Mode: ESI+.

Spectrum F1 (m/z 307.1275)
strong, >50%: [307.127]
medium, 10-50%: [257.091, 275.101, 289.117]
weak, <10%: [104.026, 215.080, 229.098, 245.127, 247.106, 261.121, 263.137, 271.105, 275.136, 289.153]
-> The ion is C15H19N2O5+. It comes off at 2.9 min.
Assigned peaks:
104.026: C7H4O+•
215.080: C12H11N2O2+ loss of C3H8O3
245.127: C14H17N2O2+ loss of CH2O3
247.106: C13H15N2O3+ loss of C2H4O2
257.091: C14H13N2O3+ loss of CH6O2
261.121: C14H17N2O3+ loss of CH2O2
263.137: C14H19N2O3+ loss of CO2
275.101: C14H15N2O4+ loss of CH4O
289.117: C15H17N2O4+ loss of H2O
307.127: C15H19N2O5+ precursor

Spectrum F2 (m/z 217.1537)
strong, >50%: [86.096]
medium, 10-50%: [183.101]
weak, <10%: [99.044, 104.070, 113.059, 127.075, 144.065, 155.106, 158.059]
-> C10H21N2O3+; most likely C10H20N2O3 as [M+H]+. No structure assigned. Likely class: Carboxylic acids and derivatives. It comes off at 2.9 min.
Assigned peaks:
86.096: C5H12N+
99.044: C5H7O2+
104.070: C4H10NO2+
113.059: C6H9O2+
127.075: C7H11O2+ loss of C3H10N2O
144.065: C6H10NO3+ loss of C4H11N
155.106: C9H15O2+ loss of CH6N2O

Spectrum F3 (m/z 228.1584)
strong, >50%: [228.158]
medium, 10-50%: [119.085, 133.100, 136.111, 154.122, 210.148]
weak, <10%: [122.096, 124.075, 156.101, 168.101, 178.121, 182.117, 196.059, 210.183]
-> C12H22NO3+; most likely C12H21NO3 as [M+H]+. No structure assigned. It comes off at 2.9 min.
Assigned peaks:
119.085: C9H11+
122.096: C8H12N+
124.075: C7H10NO+
133.100: C10H13+ loss of C2H9NO3
136.111: C9H14N+ loss of C3H8O3
154.122: C9H16NO+ loss of C3H6O2
156.101: C8H14NO2+ loss of C4H8O
168.101: C9H14NO2+ loss of C3H8O
178.121: C11H16NO+ loss of CH6O2
182.117: C10H16NO2+ loss of C2H6O
210.148: C12H20NO2+ loss of H2O
228.158: C12H22NO3+ precursor

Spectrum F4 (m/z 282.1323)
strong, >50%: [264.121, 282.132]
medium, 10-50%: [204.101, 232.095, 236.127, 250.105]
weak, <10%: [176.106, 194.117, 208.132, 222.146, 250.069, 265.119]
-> C14H20NO5+; most likely C14H19NO5 as [M+H]+. No structure assigned. It comes off at 2.9 min.
Assigned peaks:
176.106: C11H14NO+
194.117: C11H16NO2+ loss of C3H4O3
204.101: C12H14NO2+ loss of C2H6O3
208.132: C12H18NO2+ loss of C2H2O3
232.095: C13H14NO3+ loss of CH6O2
236.127: C13H18NO3+ loss of CH2O2
250.105: C13H16NO4+ loss of CH4O
264.121: C14H18NO4+ loss of H2O
282.132: C14H20NO5+ precursor

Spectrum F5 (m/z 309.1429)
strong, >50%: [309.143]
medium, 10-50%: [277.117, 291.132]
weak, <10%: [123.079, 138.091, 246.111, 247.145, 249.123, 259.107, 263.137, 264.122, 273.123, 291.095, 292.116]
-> The ion is C15H21N2O5+. It comes off at 2.9 min.
Assigned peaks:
138.091: C8H12NO+
246.111: C14H16NO3+ loss of CH5NO2
259.107: C14H15N2O3+ loss of CH6O2
264.122: C14H18NO4+ loss of CH3NO
273.123: C15H17N2O3+ loss of 2 H2O
277.117: C14H17N2O4+ loss of CH4O
291.132: C15H19N2O4+ loss of H2O
292.116: C15H18NO5+ loss of NH3
309.143: C15H21N2O5+ precursor

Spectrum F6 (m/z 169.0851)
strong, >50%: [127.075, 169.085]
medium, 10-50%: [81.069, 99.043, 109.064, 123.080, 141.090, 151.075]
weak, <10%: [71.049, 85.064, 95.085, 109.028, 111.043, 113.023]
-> The ion is C9H13O3+. It comes off at 2.9 min.
Assigned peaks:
71.049: C4H7O+ loss of C5H6O2
81.069: C6H9+ loss of C3H4O3
85.064: C5H9O+ loss of C4H4O2
95.085: C7H11+ loss of C2H2O3
99.043: C5H7O2+ loss of C4H6O
109.028: C6H5O2+ loss of C3H8O
109.064: C7H9O+ loss of C2H4O2
111.043: C6H7O2+ loss of C3H6O
113.023: C5H5O3+ loss of C4H8
123.080: C8H11O+ loss of CH2O2
127.075: C7H11O2+ loss of C2H2O
141.090: C8H13O2+ loss of CO
151.075: C9H11O2+ loss of H2O
169.085: C9H13O3+ precursor

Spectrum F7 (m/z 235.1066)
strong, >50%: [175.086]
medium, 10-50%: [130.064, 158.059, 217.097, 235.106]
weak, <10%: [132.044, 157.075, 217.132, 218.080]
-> The ion is C12H15N2O3+. It comes off at 2.9 min.
Assigned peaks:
130.064: C9H8N+
132.044: C8H6NO+
157.075: C10H9N2+ loss of C2H6O3
158.059: C10H8NO+ loss of C2H7NO2
175.086: C10H11N2O+ loss of C2H4O2
217.097: C12H13N2O2+ loss of H2O
218.080: C12H12NO3+ loss of NH3
235.106: C12H15N2O3+ precursor

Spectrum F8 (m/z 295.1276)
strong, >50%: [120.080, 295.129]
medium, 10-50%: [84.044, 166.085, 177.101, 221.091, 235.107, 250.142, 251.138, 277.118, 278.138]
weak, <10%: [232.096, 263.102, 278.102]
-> C14H19N2O5+; most likely C14H18N2O5 as [M+H]+. No structure assigned. It comes off at 2.9 min.
Assigned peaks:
84.044: C4H6NO+
120.080: C8H10N+
166.085: C9H12NO2+
177.101: C10H13N2O+
221.091: C11H13N2O3+ loss of C3H6O2
232.096: C13H14NO3+ loss of CH5NO2
235.107: C12H15N2O3+ loss of C2H4O2
251.138: C13H19N2O3+ loss of CO2
263.102: C13H15N2O4+ loss of CH4O
277.118: C14H17N2O4+ loss of H2O
278.102: C14H16NO5+ loss of NH3
295.129: C14H19N2O5+ precursor

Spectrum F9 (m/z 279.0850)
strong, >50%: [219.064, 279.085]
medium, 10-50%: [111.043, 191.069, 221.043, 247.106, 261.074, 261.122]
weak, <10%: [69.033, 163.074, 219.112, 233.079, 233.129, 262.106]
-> The ion is C14H15O6+. It comes off at 3.0 min.
Assigned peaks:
69.033: C4H5O+
111.043: C6H7O2+
163.074: C10H11O2+
191.069: C11H11O3+ loss of C3H4O3
219.064: C12H11O4+ loss of C2H4O2
221.043: C11H9O5+ loss of C3H6O
233.079: C13H13O4+ loss of CH2O2
261.074: C14H13O5+ loss of H2O
279.085: C14H15O6+ precursor

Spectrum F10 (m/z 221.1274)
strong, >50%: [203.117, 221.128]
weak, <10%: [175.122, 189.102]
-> C12H17N2O2+; most likely C12H16N2O2 as [M+H]+. No structure assigned. It comes off at 3.0 min.
Assigned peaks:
175.122: C11H15N2+ loss of CH2O2
189.102: C11H13N2O+ loss of CH4O
203.117: C12H15N2O+ loss of H2O
221.128: C12H17N2O2+ precursor

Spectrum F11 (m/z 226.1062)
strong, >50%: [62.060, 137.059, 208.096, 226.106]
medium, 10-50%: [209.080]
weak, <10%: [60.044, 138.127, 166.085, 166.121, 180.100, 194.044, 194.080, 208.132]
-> The ion is C11H16NO4+. It comes off at 3.0 min.
Assigned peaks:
60.044: C2H6NO+
62.060: C2H8NO+
137.059: C8H9O2+ loss of C3H7NO2
138.127: C9H16N+ loss of C2O4
166.085: C9H12NO2+ loss of C2H4O2
180.100: C10H14NO2+ loss of CH2O2
194.080: C10H12NO3+ loss of CH4O
208.096: C11H14NO3+ loss of H2O
209.080: C11H13O4+ loss of NH3
226.106: C11H16NO4+ precursor

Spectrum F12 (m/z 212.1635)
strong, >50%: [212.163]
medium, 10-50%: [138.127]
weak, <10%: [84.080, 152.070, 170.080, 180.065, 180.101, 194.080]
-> The ion is C12H22NO2+. It comes off at 3.0 min.
Assigned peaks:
84.080: C5H10N+
138.127: C9H16N+ loss of C3H6O2
212.163: C12H22NO2+ precursor

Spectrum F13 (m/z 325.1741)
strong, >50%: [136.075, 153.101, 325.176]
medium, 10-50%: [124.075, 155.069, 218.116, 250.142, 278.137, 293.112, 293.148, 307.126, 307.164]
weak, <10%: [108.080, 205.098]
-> The ion is C16H25N2O5+. It comes off at 3.0 min.
Assigned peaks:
108.080: C7H10N+
124.075: C7H10NO+
136.075: C8H10NO+
153.101: C8H13N2O+
155.069: C8H11O3+
218.116: C13H16NO2+
250.142: C14H20NO3+ loss of C2H5NO2
278.137: C15H20NO4+ loss of CH5NO
293.148: C15H21N2O4+ loss of CH4O
307.164: C16H23N2O4+ loss of H2O
325.176: C16H25N2O5+ precursor

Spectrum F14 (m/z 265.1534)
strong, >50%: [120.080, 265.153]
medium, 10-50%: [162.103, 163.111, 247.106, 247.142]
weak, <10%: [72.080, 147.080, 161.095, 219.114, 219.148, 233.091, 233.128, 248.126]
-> C14H21N2O3+; most likely C14H20N2O3 as [M+H]+. No structure assigned. Likely class: Carboxylic acids and derivatives. It comes off at 3.0 min.
Assigned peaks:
72.080: C4H10N+
120.080: C8H10N+
147.080: C10H11O+
161.095: C11H13O+
162.103: C11H14O+•
163.111: C11H15O+
219.148: C13H19N2O+ loss of CH2O2
233.128: C13H17N2O2+ loss of CH4O
247.142: C14H19N2O2+ loss of H2O
248.126: C14H18NO3+ loss of NH3
265.153: C14H21N2O3+ precursor

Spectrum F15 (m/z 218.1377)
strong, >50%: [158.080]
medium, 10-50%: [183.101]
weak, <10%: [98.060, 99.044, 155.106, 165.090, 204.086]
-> The ion is C10H20NO4+. It comes off at 3.0 min.
Assigned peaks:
99.044: C5H7O2+
155.106: C9H15O2+ loss of CH5NO2
158.080: C7H12NO3+ loss of C3H8O
165.090: C10H13O2+ loss of 2 H2O + NH3
183.101: C10H15O3+ loss of H2O + NH3

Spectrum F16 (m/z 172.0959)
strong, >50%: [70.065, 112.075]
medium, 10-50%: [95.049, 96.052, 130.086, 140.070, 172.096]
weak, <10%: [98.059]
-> The ion is C8H14NO3+. It comes off at 3.0 min.
Assigned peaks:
70.065: C4H8N+
95.049: C6H7O+ loss of C2H7NO2
98.059: C5H8NO+ loss of C3H6O2
112.075: C6H10NO+ loss of C2H4O2
130.086: C6H12NO2+ loss of C2H2O
140.070: C7H10NO2+ loss of CH4O
172.096: C8H14NO3+ precursor

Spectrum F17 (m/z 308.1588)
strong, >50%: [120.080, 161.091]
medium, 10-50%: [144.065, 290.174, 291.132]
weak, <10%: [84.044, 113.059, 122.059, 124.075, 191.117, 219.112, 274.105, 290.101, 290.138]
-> C15H22N3O4+; most likely C15H21N3O4 as [M+H]+. No structure assigned. Likely class: Carboxylic acids and derivatives. It comes off at 3.0 min.
Assigned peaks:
84.044: C4H6NO+
113.059: C6H9O2+
120.080: C8H10N+
122.059: C7H8NO+
124.075: C7H10NO+
144.065: C6H10NO3+
161.091: C6H13N2O3+
191.117: C11H15N2O+
219.112: C12H15N2O2+ loss of C3H7NO2
291.132: C15H19N2O4+ loss of NH3

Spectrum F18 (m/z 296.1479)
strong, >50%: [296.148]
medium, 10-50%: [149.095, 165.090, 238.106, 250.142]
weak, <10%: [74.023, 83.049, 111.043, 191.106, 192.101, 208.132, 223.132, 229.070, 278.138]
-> C15H22NO5+; most likely C15H21NO5 as [M+H]+. No structure assigned. It comes off at 3.0 min.
Assigned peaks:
74.023: C2H4NO2+
83.049: C5H7O+
111.043: C6H7O2+
149.095: C10H13O+
165.090: C10H13O2+
191.106: C12H15O2+
192.101: C11H14NO2+
208.132: C12H18NO2+ loss of C3H4O3
223.132: C13H19O3+ loss of C2H3NO2
238.106: C12H16NO4+ loss of C3H6O
250.142: C14H20NO3+ loss of CH2O2
278.138: C15H20NO4+ loss of H2O
296.148: C15H22NO5+ precursor

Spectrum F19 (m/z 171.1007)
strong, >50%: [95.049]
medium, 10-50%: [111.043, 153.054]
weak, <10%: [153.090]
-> The ion is C9H15O3+. It comes off at 3.0 min.
Assigned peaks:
95.049: C6H7O+ loss of C3H8O2
111.043: C6H7O2+ loss of C3H8O
153.090: C9H13O2+ loss of H2O

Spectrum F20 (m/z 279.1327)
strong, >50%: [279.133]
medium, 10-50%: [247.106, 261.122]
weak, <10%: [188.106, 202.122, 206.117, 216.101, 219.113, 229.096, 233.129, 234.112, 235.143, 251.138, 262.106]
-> Ion formula probably C14H19N2O4+. It comes off at 3.0 min.
Assigned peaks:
188.106: C12H14NO+ loss of C2H5NO3
202.122: C13H16NO+ loss of CH3NO3
206.117: C12H16NO2+ loss of C2H3NO2
216.101: C13H14NO2+ loss of CH5NO2
229.096: C13H13N2O2+ loss of CH6O2
234.112: C13H16NO3+ loss of CH3NO
235.143: C13H19N2O2+ loss of CO2
247.106: C13H15N2O3+ loss of CH4O
251.138: C13H19N2O3+ loss of CO
261.122: C14H17N2O3+ loss of H2O
262.106: C14H16NO4+ loss of NH3
279.133: C14H19N2O4+ precursor

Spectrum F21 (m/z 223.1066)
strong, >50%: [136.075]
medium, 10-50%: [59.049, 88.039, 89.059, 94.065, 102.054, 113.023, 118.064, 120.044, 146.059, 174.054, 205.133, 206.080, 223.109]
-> The ion is C11H15N2O3+. Likely class: Organooxygen compounds. It comes off at 3.0 min.
Assigned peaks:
59.049: C3H7O+
88.039: C3H6NO2+
94.065: C6H8N+
102.054: C4H8NO2+
113.023: C5H5O3+
118.064: C8H8N+
120.044: C7H6NO+
136.075: C8H10NO+ loss of C3H5NO2
146.059: C9H8NO+ loss of C2H7NO2
174.054: C10H8NO2+ loss of CH7NO
206.080: C11H12NO3+ loss of NH3

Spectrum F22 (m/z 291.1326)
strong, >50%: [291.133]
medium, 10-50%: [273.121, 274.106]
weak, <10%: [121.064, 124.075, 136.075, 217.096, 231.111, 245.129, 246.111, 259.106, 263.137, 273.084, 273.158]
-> The ion is C15H19N2O4+. It comes off at 3.1 min.
Assigned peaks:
121.064: C8H9O+
124.075: C7H10NO+
136.075: C8H10NO+
217.096: C12H13N2O2+ loss of C3H6O2
231.111: C13H15N2O2+ loss of C2H4O2
246.111: C14H16NO3+ loss of CH3NO
259.106: C14H15N2O3+ loss of CH4O
263.137: C14H19N2O3+ loss of CO
273.121: C15H17N2O3+ loss of H2O
274.106: C15H16NO4+ loss of NH3
291.133: C15H19N2O4+ precursor

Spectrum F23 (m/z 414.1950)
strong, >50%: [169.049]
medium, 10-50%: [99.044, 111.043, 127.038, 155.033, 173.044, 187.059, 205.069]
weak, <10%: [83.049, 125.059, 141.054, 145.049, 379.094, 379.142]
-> C16H32NO11+; most likely C16H28O11 as [M+NH4]+. No structure assigned. Likely class: Organooxygen compounds. It comes off at 3.1 min.
Assigned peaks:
83.049: C5H7O+
99.044: C5H7O2+
111.043: C6H7O2+
125.059: C7H9O2+
127.038: C6H7O3+
141.054: C7H9O3+
145.049: C6H9O4+
155.033: C7H7O4+
169.049: C8H9O4+
173.044: C7H9O5+
187.059: C8H11O5+
205.069: C8H13O6+

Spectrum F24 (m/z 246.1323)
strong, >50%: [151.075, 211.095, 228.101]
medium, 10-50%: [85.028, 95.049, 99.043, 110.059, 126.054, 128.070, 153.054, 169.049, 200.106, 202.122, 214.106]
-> The ion is C11H20NO5+. It comes off at 3.1 min.
Assigned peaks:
85.028: C4H5O2+
95.049: C6H7O+
99.043: C5H7O2+
151.075: C9H11O2+ loss of C2H9NO3
153.054: C8H9O3+ loss of C3H11NO2
169.049: C8H9O4+ loss of C3H11NO
211.095: C11H15O4+ loss of H2O + NH3
214.106: C10H16NO4+ loss of CH4O

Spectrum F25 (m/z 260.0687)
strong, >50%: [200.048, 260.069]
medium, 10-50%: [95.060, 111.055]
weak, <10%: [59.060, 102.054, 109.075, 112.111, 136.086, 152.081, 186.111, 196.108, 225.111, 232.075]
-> C9H14N3O4S+; most likely C9H13N3O4S as [M+H]+. No structure assigned. Likely class: Carboxylic acids and derivatives. It comes off at 3.1 min.
Assigned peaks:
59.060: C2H7N2+
95.060: C5H7N2+
102.054: C4H8NO2+
109.075: C6H9N2+
111.055: C5H7N2O+
112.111: C7H14N+
136.086: C7H10N3+
152.081: C7H10N3O+
196.108: C9H14N3O2+ loss of O2S
200.048: C7H10N3O2S+ loss of C2H4O2
232.075: C8H14N3O3S+ loss of CO
260.069: C9H14N3O4S+ precursor

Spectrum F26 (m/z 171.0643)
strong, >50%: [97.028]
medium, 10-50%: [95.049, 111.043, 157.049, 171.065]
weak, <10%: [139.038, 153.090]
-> The ion is C8H11O4+. It comes off at 3.1 min.
Assigned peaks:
95.049: C6H7O+ loss of C2H4O3
97.028: C5H5O2+ loss of C3H6O2
111.043: C6H7O2+ loss of C2H4O2
139.038: C7H7O3+ loss of CH4O
157.049: C7H9O4+ loss of CH2
171.065: C8H11O4+ precursor

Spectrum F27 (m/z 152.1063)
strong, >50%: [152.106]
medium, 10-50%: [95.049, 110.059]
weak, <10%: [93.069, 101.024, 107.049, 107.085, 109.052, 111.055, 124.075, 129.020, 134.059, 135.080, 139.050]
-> The ion is C9H14NO+. It comes off at 3.1 min.
Assigned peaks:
93.069: C7H9+ loss of C2H5NO
95.049: C6H7O+ loss of C3H7N
107.049: C7H7O+ loss of C2H7N
107.085: C8H11+ loss of CH3NO
110.059: C6H8NO+ loss of C3H6
124.075: C7H10NO+ loss of C2H4
135.080: C9H11O+ loss of NH3
152.106: C9H14NO+ precursor

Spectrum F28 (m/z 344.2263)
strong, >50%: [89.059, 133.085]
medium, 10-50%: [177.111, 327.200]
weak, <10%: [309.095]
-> [M+NH4]+ of C14H30O8: heptaethylene glycol, OCCOCCOCCOCCOCCOCCOCCO. Likely class: Organooxygen compounds. It comes off at 3.1 min.
Assigned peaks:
89.059: C4H9O2+
133.085: C6H13O3+
177.111: C8H17O4+
327.200: C14H31O8+ loss of NH3
Candidates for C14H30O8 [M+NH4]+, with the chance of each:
0.95 heptaethylene glycol, OCCOCCOCCOCCOCCOCCOCCO
0.05 something else

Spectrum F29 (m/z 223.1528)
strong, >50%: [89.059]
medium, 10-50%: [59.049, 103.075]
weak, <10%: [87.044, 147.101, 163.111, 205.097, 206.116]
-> C10H23O5+; most likely C10H22O5 as [M+H]+. No structure assigned. Likely class: Organooxygen compounds. It comes off at 3.1 min.
Assigned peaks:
59.049: C3H7O+
87.044: C4H7O2+
89.059: C4H9O2+
103.075: C5H11O2+
147.101: C7H15O3+ loss of C3H8O2

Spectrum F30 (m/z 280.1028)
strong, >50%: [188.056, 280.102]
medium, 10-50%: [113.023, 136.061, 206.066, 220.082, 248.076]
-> C11H14N5O4+; most likely C11H13N5O4 as [M+H]+. No structure assigned. Likely class: Carboxylic acids and derivatives. It comes off at 3.1 min.
Assigned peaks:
113.023: C5H5O3+
136.061: C5H6N5+
188.056: C8H6N5O+ loss of C3H8O3
206.066: C8H8N5O2+ loss of C3H6O2
220.082: C9H10N5O2+ loss of C2H4O2
248.076: C10H10N5O3+ loss of CH4O
280.102: C11H14N5O4+ precursor
Candidates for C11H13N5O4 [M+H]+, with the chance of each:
0.17 COC(=O)CC(Nc1ncnc2nc[nH]c12)C(=O)OC (in silico)
0.83 something else

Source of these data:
Listed for the study as a whole: environmental samples, Synechococcus
Acquired on: Q Exactive Plus
Preparation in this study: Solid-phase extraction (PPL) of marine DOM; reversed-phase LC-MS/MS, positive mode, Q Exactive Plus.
Study design: Interlaboratory comparison of LC-MS analysis of marine dissolved organic matter and algal extracts. Samples include an algal extract (A), a marine sample (M), and mixtures of the algal extract spiked into M at different amounts, run in triplicate.
Run details: method: positive mode MS2, Q Exactive Plus; material: marine dissolved organic matter mixed with algal extract
Dataset: DOM Inter-Laboratory-LCMS-2021-Lab030
Tags: DOM, Interlab study
